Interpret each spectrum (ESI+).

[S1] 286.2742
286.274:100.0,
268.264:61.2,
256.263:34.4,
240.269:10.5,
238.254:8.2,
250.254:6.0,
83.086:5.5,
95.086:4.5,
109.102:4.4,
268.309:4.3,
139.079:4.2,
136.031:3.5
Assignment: Ion C17H36NO2+, likely [M+H]+ of C17H35NO2; structure open. tR 7.1 min.
Ranked candidates for C17H35NO2 [M+H]+: 15% 3-dehydro-15-methylhexadecasphinganine, CC(C)CCCCCCCCCCCC(=O)C(N)CO | 7% 2-amino-1-hydroxyheptadecan-3-one, CCCCCCCCCCCCCCC(=O)C(N)CO | 78% something else

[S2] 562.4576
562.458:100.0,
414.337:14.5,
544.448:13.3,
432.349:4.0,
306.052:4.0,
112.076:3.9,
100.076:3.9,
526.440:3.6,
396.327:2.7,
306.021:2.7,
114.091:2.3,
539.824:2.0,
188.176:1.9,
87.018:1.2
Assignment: Ion C33H60N3O4+, likely [M+H]+ of C33H59N3O4; structure open. tR 6.2 min.
Ranked candidates for C33H59N3O4 [M+H]+: 30% CC(=O)NCCCCNCCCNC(=O)CCC(C)C1CCC2C3CCC4CC(O)CCC4(C)C3CC(O)C12C | 13% CC(=O)NCCCCNCCCNC(=O)CCC(C)C1CCC2C3CC(O)C4CC(O)CCC4(C)C3CCC12C | 12% N-acetyl-spermidine-CDCA, CC(=O)NCCCCNCCCNC(=O)CCC(C)C1CCC2C3C(O)CC4CC(O)CCC4(C)C3CCC12C | 45% something else

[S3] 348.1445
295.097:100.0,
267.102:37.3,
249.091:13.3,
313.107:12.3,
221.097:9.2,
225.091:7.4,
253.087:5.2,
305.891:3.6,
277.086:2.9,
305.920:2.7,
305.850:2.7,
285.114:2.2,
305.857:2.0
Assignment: Ion C18H22NO6+, likely [M+NH4]+ of C18H18O6; structure open. tR 5.7 min.
Ranked candidates for C18H18O6 [M+NH4]+: 9% O=C(O)CCc1ccc(O)c(-c2cc(CCC(=O)O)ccc2O)c1 | 4% 2,2-bis(3-hydroxyphenyl)hexanedioic acid, O=C(O)CCCC(C(=O)O)(c1cccc(O)c1)c1cccc(O)c1 | 3% O=C(O)CCc1cccc(O)c1-c1c(O)cccc1CCC(=O)O (in silico) | 84% something else

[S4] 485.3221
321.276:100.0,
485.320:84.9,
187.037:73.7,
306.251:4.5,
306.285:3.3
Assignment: Not annotated. tR 8.2 min.

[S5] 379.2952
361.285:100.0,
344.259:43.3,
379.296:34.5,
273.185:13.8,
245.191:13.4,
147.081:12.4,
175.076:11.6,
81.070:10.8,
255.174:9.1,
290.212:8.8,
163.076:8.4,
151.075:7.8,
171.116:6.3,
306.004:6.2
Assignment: Peaks explained: 361.285 C22H37N2O2+, 344.259 C22H34NO2+, 245.191 C17H25O+, 147.081 C10H11O+. Ion C22H39N2O3+, likely [M+H]+ of C22H38N2O3; structure open. tR 6.1 min.

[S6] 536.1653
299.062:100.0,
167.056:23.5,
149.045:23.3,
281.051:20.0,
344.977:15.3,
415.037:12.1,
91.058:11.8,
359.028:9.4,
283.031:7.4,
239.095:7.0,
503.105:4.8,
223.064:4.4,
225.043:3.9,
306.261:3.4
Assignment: Unassigned. tR 8.1 min.

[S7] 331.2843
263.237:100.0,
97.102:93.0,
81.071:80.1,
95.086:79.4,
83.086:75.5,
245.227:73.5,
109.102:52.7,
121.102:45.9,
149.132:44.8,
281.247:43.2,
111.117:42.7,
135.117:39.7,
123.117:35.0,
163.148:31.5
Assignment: Ion C19H39O4+, likely [M+H]+ of C19H38O4; structure open. Class: Fatty Acyls. tR 7.7 min.
Ranked candidates for C19H38O4 [M+H]+: 17% methyl 10,18-dihydroxyoctadecanoate, COC(=O)CCCCCCCCC(O)CCCCCCCCO | 16% methyl 9,18-dihydroxyoctadecanoate, COC(=O)CCCCCCCC(O)CCCCCCCCCO | 6% methyl 9,10-dihydroxyoctadecanoate, CCCCCCCCC(O)C(O)CCCCCCCC(=O)OC | 61% something else

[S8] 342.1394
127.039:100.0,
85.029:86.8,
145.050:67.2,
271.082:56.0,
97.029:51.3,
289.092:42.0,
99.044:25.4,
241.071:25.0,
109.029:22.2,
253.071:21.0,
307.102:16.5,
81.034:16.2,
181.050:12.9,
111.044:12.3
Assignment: Fragments: 289.092 C12H17O8+, 271.082 C12H15O7+, 145.050 C6H9O4+, 127.039 C6H7O3+, 97.029 C5H5O2+, 85.029 C4H5O2+. Ion C12H24NO10+, likely [M+NH4]+ of C12H20O10; structure open. tR 1.1 min.

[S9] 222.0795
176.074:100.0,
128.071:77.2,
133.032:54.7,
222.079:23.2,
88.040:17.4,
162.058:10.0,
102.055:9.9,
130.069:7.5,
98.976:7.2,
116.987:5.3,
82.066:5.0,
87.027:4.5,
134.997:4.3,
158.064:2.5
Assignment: Ion C8H16NO4S+, likely [M+H]+ of C8H15NO4S; structure open. Class: Carboxylic acids and derivatives. tR 1.4 min.
Ranked candidates for C8H15NO4S [M+H]+: 50% 2-(1-carboxyethylamino)-4-methylsulfanylbutanoic acid, CSCCC(NC(C)C(=O)O)C(=O)O | 50% something else

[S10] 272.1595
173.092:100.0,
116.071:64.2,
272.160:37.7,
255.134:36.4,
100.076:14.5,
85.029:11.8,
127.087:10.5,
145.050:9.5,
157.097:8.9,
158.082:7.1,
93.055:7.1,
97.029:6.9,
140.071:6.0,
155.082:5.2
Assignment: Fragment formulas: 255.134 C12H19N2O4+, 173.092 C7H13N2O3+, 116.071 C5H10NO2+, 100.076 C5H10NO+. Ion C12H22N3O4+, likely [M+H]+ of C12H21N3O4; structure open. tR 1.0 min.

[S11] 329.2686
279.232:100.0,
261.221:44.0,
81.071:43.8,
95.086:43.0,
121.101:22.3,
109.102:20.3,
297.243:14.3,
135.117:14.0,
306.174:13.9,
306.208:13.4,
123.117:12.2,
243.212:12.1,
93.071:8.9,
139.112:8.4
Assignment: Fragments: 279.232 C18H31O2+, 261.221 C18H29O+, 81.071 C6H9+. Ion C19H37O4+, likely [M+H]+ of C19H36O4; structure open. tR 7.8 min.

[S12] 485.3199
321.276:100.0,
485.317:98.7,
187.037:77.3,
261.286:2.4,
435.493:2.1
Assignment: No confident match or formula. tR 8.2 min.

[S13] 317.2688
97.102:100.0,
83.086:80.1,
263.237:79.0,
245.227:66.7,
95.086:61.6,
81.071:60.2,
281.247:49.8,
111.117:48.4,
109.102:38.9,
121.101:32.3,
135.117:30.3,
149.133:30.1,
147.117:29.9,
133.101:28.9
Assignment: Peaks explained: 97.102 C7H13+, 83.086 C6H11+. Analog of 8-hydroxy-8-(3-octyloxiran-2-yl)octanoic acid (CCCCCCCCC1OC1C(O)CCCCCCC(=O)O); mass difference +2.0157, +H2. Formula C18H36O4, [M+H]+. Suggests two more hydrogens (a reduced form). The link is tentative. tR 7.3 min.

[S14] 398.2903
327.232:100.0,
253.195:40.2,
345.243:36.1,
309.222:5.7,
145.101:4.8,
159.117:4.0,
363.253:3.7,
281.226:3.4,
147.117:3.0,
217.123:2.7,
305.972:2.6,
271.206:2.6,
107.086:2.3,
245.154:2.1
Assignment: Peaks explained: 345.243 C22H33O3+, 327.232 C22H31O2+, 309.222 C22H29O+, 253.195 C19H25+. Ion C22H40NO5+, likely [M+NH4]+ of C22H36O5; structure open. Class: Steroids and steroid derivatives. tR 6.8 min.
Ranked candidates for C22H36O5 [M+NH4]+: 40% Bisnorcholic acid, CC(C(=O)O)C1CCC2C3C(O)CC4CC(O)CCC4(C)C3CC(O)C12C | 8% Dinoravicholic acid, CC(C(=O)O)C1C(O)CC2C3C(O)CC4CC(O)CCC4(C)C3CCC21C | 5% Dinorhyocholic acid, CC(C(=O)O)C1CCC2C3C(O)C(O)C4CC(O)CCC4(C)C3CCC12C | 47% something else

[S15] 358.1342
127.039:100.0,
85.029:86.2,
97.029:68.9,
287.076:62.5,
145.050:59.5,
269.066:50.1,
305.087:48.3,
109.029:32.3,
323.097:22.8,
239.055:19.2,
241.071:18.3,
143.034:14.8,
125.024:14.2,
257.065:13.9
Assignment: Peaks explained: 287.076 C12H15O8+, 127.039 C6H7O3+, 97.029 C5H5O2+, 85.029 C4H5O2+. Ion C12H24NO11+, likely [M+NH4]+ of C12H20O11; structure open. tR 1.1 min.

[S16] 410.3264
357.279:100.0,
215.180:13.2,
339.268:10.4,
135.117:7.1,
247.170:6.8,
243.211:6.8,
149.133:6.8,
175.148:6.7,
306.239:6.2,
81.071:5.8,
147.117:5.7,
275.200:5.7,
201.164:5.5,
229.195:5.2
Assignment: ChenoDeoxyCholic acid, CC(CCC(=O)O)C1CCC2C3C(O)CC4CC(O)CCC4(C)C3CCC12C or a close isomer (C24H40O4, [M+NH4]+). Class: Steroids and steroid derivatives. tR 7.9 min.
Ranked candidates for C24H40O4 [M+NH4]+: 30% Deoxycholic acid, CC(CCC(=O)O)C1CCC2C3CCC4CC(O)CCC4(C)C3CC(O)C12C | 11% ChenoDeoxyCholic acid, CC(CCC(=O)O)C1CCC2C3C(O)CC4CC(O)CCC4(C)C3CCC12C | 9% Hyodeoxycholic acid, CC(CCC(=O)O)C1CCC2C3CC(O)C4CC(O)CCC4(C)C3CCC12C | 5% 11beta,12beta-Dihydroxy-5beta-cholan-24-oic Acid, CC(CCC(=O)O)C1CCC2C3CCC4CCCCC4(C)C3C(O)C(O)C12C | 5% CC(CCC(=O)O)C1CCC2C3CCC4CC(O)CCC4(C)C3C(O)CC12C | 40% something else

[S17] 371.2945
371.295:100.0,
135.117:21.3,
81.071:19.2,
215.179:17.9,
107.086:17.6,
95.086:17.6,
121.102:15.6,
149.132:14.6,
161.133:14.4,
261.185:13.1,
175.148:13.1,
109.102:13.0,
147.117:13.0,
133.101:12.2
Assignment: Composition C25H39O2+; not identified further. Class: Steroids and steroid derivatives. tR 8.1 min.

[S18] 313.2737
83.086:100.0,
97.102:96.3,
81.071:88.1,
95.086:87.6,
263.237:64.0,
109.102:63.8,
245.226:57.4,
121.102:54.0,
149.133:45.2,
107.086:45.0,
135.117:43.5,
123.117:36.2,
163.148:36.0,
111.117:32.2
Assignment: Main product ions: 263.237 C18H31O+, 109.102 C8H13+, 97.102 C7H13+, 95.086 C7H11+, 83.086 C6H11+, 81.071 C6H9+. Composition C19H37O3+; not identified further. Class: Fatty Acyls. tR 7.7 min.

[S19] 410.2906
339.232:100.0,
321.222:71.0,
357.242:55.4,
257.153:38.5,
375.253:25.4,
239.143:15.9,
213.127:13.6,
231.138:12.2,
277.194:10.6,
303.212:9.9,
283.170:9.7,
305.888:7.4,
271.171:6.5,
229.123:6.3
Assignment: Ion C23H40NO5+, likely [M+NH4]+ of C23H36O5; structure open. Class: Steroids and steroid derivatives. tR 6.5 min.
Ranked candidates for C23H36O5 [M+NH4]+: 48% CC(CC(=O)O)C1CCC2C3C(=O)CC4CC(O)CCC4(C)C3CC(O)C12C | 5% CC12CCC(O)CC1CC(=O)C1C2CC(O)C2(C)C(CCCC(=O)O)CCC12 | 4% CC(CCC(=O)O)C1CCC2C3C(O)CC4CC(O)CCC4(C)C3CC3OC312 | 43% something else

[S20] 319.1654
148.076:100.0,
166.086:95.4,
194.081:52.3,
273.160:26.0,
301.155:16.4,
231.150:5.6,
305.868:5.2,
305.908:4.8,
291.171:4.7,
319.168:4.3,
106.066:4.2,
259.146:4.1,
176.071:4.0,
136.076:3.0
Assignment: Ion C17H23N2O4+, likely [M+H]+ of C17H22N2O4; structure open. tR 5.7 min.

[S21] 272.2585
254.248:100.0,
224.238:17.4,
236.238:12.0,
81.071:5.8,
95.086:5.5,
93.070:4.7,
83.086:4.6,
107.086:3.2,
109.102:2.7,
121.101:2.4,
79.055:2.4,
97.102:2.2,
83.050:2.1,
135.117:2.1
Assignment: Fragments: 254.248 C16H32NO+, 224.238 C15H30N+. Ion C16H34NO2+, likely [M+H]+ of C16H33NO2; structure open. tR 6.7 min.

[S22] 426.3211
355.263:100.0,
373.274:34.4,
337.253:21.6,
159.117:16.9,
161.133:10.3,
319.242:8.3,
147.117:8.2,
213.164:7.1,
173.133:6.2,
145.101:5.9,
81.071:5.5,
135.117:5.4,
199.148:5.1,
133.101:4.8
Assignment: Level 2: cholic acid | C24H40O5 | [M+NH4]+ | CC(CCC(=O)O)C1CCC2C3C(O)CC4CC(O)CCC4(C)C3CC(O)C12C. Compound class: Lipids and lipid-like molecules / Steroids and steroid derivatives. tR 6.8 min.

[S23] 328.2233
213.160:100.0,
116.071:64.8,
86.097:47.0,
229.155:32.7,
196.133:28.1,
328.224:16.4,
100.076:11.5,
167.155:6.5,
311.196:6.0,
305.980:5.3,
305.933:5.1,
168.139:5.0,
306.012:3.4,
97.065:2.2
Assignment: Ion C16H30N3O4+, likely [M+H]+ of C16H29N3O4; structure open. Class: Carboxylic acids and derivatives. tR 4.0 min.
Ranked candidates for C16H29N3O4 [M+H]+: 15% Val-Leu-Pro, CC(C)CC(NC(=O)C(N)C(C)C)C(=O)N1CCCC1C(=O)O | 10% Val-Ile-Pro, CCC(C)C(NC(=O)C(N)C(C)C)C(=O)N1CCCC1C(=O)O | 5% Ile-Val-Pro, CCC(C)C(N)C(=O)NC(C(=O)N1CCCC1C(=O)O)C(C)C | 5% Leu-Val-Pro, CC(C)CC(N)C(=O)NC(C(=O)N1CCCC1C(=O)O)C(C)C | 65% something else

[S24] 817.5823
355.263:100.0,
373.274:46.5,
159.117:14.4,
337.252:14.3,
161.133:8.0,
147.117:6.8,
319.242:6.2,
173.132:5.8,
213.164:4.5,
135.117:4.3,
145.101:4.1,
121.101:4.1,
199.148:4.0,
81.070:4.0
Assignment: Composition C48H81O10+; not identified further. tR 6.8 min.
Ranked candidates for C24H40O5 [2M+H]+: 30% Muricholic acid, CC(CCC(=O)O)C1CCC2C3C(O)C(O)C4CC(O)CCC4(C)C3CCC12C | 70% something else

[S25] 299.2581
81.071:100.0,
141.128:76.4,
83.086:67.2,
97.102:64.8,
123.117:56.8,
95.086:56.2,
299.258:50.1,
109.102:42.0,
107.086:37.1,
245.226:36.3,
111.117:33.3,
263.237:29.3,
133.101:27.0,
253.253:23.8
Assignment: Composition C18H35O3+; not identified further. tR 8.1 min.

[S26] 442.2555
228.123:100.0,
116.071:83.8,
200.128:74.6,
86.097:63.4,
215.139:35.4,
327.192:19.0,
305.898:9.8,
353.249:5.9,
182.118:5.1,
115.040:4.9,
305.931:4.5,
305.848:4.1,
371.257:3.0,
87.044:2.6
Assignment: Ion C21H36N3O7+, likely [M+H]+ of C21H35N3O7; structure open. tR 5.4 min.
Ranked candidates for C21H35N3O7 [M+H]+: 7% CC(C)CC(NC(=O)CCCC(=O)O)C(=O)NC(C(=O)N1CCCC1C(=O)O)C(C)C (in silico) | 4% CCC(C)C(NC(=O)CCCC(=O)O)C(=O)NC(C(=O)N1CCCC1C(=O)O)C(C)C (in silico) | 4% COC(=O)CCC(=O)NC(CC(C)C)C(=O)NC(C(=O)N1CCCC1C(=O)O)C(C)C | 85% something else

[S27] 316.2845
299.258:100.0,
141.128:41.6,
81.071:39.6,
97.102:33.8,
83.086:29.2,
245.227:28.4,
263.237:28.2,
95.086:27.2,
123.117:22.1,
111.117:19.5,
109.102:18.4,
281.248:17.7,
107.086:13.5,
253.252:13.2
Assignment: Composition C18H38NO3+; not identified further. Class: Fatty Acyls. tR 8.1 min.

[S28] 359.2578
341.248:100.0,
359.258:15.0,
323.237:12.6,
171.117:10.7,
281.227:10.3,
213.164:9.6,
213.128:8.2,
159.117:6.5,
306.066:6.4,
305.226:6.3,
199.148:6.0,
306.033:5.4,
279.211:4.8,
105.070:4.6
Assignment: Main product ions: 341.248 C23H33O2+, 323.237 C23H31O+. Composition C23H35O3+; not identified further. Class: Steroids and steroid derivatives. tR 6.9 min.

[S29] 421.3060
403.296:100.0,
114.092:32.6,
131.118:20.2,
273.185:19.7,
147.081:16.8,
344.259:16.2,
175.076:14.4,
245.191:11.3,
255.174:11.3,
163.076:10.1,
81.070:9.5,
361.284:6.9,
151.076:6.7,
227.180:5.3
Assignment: Main product ions: 403.296 C24H39N2O3+, 114.092 C6H12NO+. Ion C24H41N2O4+, likely [M+H]+ of C24H40N2O4; structure open. tR 7.4 min.

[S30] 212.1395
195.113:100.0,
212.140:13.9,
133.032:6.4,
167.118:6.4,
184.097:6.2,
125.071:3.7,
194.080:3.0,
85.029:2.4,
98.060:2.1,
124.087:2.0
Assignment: Composition C10H18N3O2+; not identified further. tR 1.1 min.

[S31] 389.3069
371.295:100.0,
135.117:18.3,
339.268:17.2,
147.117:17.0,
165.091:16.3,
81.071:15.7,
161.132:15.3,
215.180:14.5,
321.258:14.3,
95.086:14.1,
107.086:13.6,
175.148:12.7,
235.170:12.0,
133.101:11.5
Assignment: Fragment formulas: 371.295 C25H39O2+, 339.268 C24H35O+, 147.117 C11H15+, 135.117 C10H15+. Composition C25H41O3+; not identified further. Class: Steroids and steroid derivatives. tR 8.1 min.
Ranked candidates for C25H42O4 [M+H-H2O]+: 23% Methyl Deoxycholate, COC(=O)CCC(C)C1CCC2C3CCC4CC(O)CCC4(C)C3CC(O)C12C | 3% COC1CCC2(C)C(CCC3C2CC(O)C2(C)C(C(C)CCC(=O)O)CCC32)C1 | 74% something else

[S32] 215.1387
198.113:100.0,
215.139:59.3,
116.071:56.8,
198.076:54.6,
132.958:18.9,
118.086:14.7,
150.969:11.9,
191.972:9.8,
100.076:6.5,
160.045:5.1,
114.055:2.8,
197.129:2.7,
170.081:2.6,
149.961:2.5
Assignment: Ion C10H19N2O3+, likely [M+H]+ of C10H18N2O3; structure open. Class: Carboxylic acids and derivatives. tR 1.0 min.

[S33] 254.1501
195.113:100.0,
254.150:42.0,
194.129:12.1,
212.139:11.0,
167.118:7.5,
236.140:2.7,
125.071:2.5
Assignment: Ion C12H20N3O3+, likely [M+H]+ of C12H19N3O3; structure open. Class: Carboxylic acids and derivatives. tR 2.7 min.
Ranked candidates for C12H19N3O3 [M+H]+: 22% CC(=O)NCCCC1NC(=O)C2CCCN2C1=O (in silico) | 78% something else

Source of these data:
Sample origin: Mus musculus
MS platform: Q Exactive
Preparation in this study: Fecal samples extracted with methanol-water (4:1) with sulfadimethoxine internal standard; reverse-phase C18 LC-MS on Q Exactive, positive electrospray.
Time: day 12
Method: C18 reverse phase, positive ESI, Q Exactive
Extract: methanol-water (4:1)
Health: healthy
Treatment: iron-deficient diet
Material: feces
Dataset: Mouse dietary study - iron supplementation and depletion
Tags: Dietary study, iron, metals
Repository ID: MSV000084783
